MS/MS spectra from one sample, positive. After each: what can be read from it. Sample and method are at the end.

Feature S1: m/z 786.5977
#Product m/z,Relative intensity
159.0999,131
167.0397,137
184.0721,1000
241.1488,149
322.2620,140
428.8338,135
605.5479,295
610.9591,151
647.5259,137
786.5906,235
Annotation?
[M+H]+ of PC 36:2, C44H84NO8P (rule-based lipid annotation). tR 6.3 min.

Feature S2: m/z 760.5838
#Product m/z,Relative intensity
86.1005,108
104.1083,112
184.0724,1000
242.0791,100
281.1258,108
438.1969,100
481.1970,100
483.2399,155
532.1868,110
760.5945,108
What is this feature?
Lipid: PC 34:1 (C42H82NO8P, [M+H]+). tR 6.4 min.

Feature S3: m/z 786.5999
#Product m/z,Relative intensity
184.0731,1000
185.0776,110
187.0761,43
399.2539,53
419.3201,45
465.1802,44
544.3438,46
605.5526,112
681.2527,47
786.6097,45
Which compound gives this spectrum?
Level 3: PC 36:2 | C44H84NO8P | [M+H]+. tR 7.0 min.

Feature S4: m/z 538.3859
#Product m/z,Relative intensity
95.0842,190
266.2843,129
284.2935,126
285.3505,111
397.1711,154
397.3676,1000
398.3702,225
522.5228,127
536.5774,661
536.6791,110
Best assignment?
LPE 22:0, C27H56NO7P, [M+H]+; lysophosphatidylethanolamine by its class-specific fragments. tR 8.7 min.

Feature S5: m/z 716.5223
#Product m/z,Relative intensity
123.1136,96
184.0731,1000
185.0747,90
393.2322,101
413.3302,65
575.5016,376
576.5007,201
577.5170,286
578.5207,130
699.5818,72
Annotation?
The ion is C39H75NO8P+. Estimated probability 1.00. tR 8.8 min.

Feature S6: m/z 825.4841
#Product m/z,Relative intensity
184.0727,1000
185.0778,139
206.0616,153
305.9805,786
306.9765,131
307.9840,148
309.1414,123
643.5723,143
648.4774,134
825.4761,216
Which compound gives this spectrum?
No confident match or formula. tR 10.0 min.

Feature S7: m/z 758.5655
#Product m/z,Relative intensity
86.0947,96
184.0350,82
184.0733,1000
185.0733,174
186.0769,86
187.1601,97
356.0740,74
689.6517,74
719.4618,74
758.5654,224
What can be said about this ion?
[M+H]+ of PC 34:2, C42H80NO8P (rule-based lipid annotation). tR 12.0 min.

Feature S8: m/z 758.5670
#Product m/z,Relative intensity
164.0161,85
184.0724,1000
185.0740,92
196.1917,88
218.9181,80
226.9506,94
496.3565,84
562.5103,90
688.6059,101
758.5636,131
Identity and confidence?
Lipid: PC 34:2 (C42H80NO8P, [M+H]+). Sum composition; the individual chains are not resolved. tR 12.5 min.

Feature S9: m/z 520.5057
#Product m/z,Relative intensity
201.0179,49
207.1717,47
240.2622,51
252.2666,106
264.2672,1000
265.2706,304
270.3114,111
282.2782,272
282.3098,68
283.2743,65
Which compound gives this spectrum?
ceramide; Cer 18:1;O2/16:0; C34H67NO3; [M+H-H2O]+. tR 12.5 min.

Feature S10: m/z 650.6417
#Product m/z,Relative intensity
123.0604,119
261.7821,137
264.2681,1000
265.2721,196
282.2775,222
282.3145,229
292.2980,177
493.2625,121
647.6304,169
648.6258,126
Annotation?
Cer 18:1;O2/24:0, C42H83NO3, [M+H]+; ceramide by its class-specific fragments. Double-bond positions are not determined. tR 12.8 min.

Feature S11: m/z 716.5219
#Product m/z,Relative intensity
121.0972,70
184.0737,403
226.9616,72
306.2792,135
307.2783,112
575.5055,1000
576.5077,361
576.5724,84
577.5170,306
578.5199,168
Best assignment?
The ion is C39H75NO8P+. Estimated probability 0.99. tR 13.2 min.

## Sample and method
Organism listed for the study: Homo sapiens
Acquired on: maXis
Preparation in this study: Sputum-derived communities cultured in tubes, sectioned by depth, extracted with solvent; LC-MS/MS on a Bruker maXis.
Sample: material: sputum culture section
Dataset: 3D WinCF Tubes
